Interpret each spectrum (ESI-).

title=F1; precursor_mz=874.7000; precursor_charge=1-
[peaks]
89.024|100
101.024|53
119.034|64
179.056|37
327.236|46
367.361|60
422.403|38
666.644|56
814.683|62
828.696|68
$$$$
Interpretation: Composition C49H96NO11-; not identified further. Confidence 0.92. tR 13.8 min. Energy setting: 25.
Fragment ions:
- 89.024 C3H5O3-
- 119.034 C4H7O4-
- 179.056 C6H11O6-
- 422.403 C27H52NO2-
- 666.644 C42H84NO4-
- 828.696 C48H94NO9-

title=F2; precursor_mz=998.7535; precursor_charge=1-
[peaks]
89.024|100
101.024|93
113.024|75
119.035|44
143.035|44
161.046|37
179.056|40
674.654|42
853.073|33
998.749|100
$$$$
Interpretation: Ion C56H104NO13-, likely [M-H]- of C56H105NO13; structure open. Confidence 0.91. tR 13.8 min. Energy setting: 25.
Fragment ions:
- 89.024 C3H5O3-
- 101.024 C4H5O3-
- 113.024 C5H5O3-
- 119.035 C4H7O4-
- 143.035 C6H7O4-
- 161.046 C6H9O5-
- 998.749 C56H104NO13- precursor

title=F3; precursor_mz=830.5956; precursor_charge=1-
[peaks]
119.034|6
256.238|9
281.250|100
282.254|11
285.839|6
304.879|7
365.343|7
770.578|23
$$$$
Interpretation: Ion C45H85NO10P-, likely [M+HCOO]- of C44H84NO8P; structure open. Class: Glycerophospholipids. Confidence 0.93. tR 13.8 min. Energy setting: 25.
Fragment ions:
- 281.250 C18H33O2-
- 365.343 C24H45O2-

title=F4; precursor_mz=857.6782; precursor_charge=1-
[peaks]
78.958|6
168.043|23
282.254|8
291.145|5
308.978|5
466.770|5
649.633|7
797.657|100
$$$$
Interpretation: Level 3: SM 42:2;O2 | C47H93N2O6P | [M+HCOO]-. tR 13.8 min. Energy setting: 25.
Fragment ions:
- 78.958 O3P-
- 168.043 C4H11NO4P-
- 649.633 C46H81O-
- 797.657 C46H90N2O6P-

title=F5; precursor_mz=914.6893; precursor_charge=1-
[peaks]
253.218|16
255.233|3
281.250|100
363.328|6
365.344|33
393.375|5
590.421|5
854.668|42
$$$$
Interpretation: [M+HCOO]- of PC 18:1_24:1, C50H96NO8P (rule-based lipid annotation). tR 13.8 min. Energy setting: 25.
Fragment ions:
- 253.218 C16H29O2-
- 281.250 C18H33O2-
- 363.328 C24H43O2-
- 365.344 C24H45O2-
- 393.375 C26H49O2-
- 590.421 C31H61NO7P-
- 854.668 C49H93NO8P-

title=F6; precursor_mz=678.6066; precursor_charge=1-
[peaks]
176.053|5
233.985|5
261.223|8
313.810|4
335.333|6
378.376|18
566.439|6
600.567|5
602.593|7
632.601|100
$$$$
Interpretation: Composition C42H80NO5-; not identified further. Confidence 1.00. tR 13.8 min. Energy setting: 25.
Fragment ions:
- 261.223 C18H29O-
- 335.333 C23H43O-
- 378.376 C25H48NO-
- 632.601 C41H78NO3-

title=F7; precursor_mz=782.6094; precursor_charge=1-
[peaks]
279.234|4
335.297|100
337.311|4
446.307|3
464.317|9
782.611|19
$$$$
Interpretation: Ion C45H85NO7P-, likely [M-H]- of C45H86NO7P; structure open. Class: Glycerophospholipids. Confidence 0.99. tR 13.8 min. Energy setting: 25.
Fragment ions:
- 279.234 C18H31O2-
- 335.297 C22H39O2-
- 464.317 C23H47NO6P-
- 782.611 C45H85NO7P- precursor

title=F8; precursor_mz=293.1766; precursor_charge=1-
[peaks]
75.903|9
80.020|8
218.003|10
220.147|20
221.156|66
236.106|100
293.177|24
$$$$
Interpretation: Ion C17H25O4-, likely [M-H]- of C17H26O4; structure open. Confidence 0.98. tR 13.9 min. Energy setting: 25.
Ranked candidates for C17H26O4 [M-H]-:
- CC(C)(C)C1=CC(O)(CCC(=O)O)C=C(C(C)(C)C)C1=O: 18%
- CCOC(=O)C1=CC(O)(C(C)(C)C)C(=O)C(C(C)(C)C)=C1: 4%
- (3,5-ditert-butyl-4-hydroxyphenyl) 3-hydroxypropanoate, CC(C)(C)c1cc(OC(=O)CCO)cc(C(C)(C)C)c1O: 4%
- something else: 74%
Fragment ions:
- 220.147 C14H20O2-•
- 221.156 C14H21O2-
- 236.106 C13H16O4-•
- 293.177 C17H25O4- precursor

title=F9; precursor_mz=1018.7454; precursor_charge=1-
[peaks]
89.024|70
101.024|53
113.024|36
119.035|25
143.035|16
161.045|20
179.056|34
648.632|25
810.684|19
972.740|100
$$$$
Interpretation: Composition C55H104NO15-; not identified further. Confidence 0.99. tR 13.9 min. Energy setting: 25.
Fragment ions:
- 119.035 C4H7O4-
- 143.035 C6H7O4-
- 179.056 C6H11O6-
- 648.632 C42H82NO3-
- 810.684 C48H92NO8-
- 972.740 C54H102NO13-

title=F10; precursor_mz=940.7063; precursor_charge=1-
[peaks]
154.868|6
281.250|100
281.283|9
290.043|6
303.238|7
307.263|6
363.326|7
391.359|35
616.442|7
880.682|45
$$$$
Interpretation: Lipid: PC 18:1_26:2 (C52H98NO8P, [M+HCOO]-). tR 13.9 min. Energy setting: 25.
Fragment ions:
- 281.250 C18H33O2-
- 391.359 C26H47O2-
- 880.682 C51H95NO8P-

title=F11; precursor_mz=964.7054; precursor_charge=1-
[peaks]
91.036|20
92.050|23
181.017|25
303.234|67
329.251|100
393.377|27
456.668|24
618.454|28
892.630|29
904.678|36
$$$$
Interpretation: PC 20:4_26:1, C54H98NO8P, [M+HCOO]-; phosphatidylcholine by its class-specific fragments. tR 13.9 min. Energy setting: 25.
Fragment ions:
- 303.234 C20H31O2-
- 618.454 C33H65NO7P-

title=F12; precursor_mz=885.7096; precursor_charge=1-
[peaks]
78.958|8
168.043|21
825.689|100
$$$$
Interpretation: [M+HCOO]- of SM 44:2;O2, C49H97N2O6P (rule-based lipid annotation). tR 13.9 min. Energy setting: 25.
Fragment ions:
- 168.043 C4H11NO4P-
- 825.689 C48H94N2O6P-

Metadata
Species: Homo sapiens
Acquired on: ABI Sciex 6600 TripleTOF
Genotype: wild type
Strain: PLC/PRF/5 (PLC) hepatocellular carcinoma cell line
Material: Cultured cells
Run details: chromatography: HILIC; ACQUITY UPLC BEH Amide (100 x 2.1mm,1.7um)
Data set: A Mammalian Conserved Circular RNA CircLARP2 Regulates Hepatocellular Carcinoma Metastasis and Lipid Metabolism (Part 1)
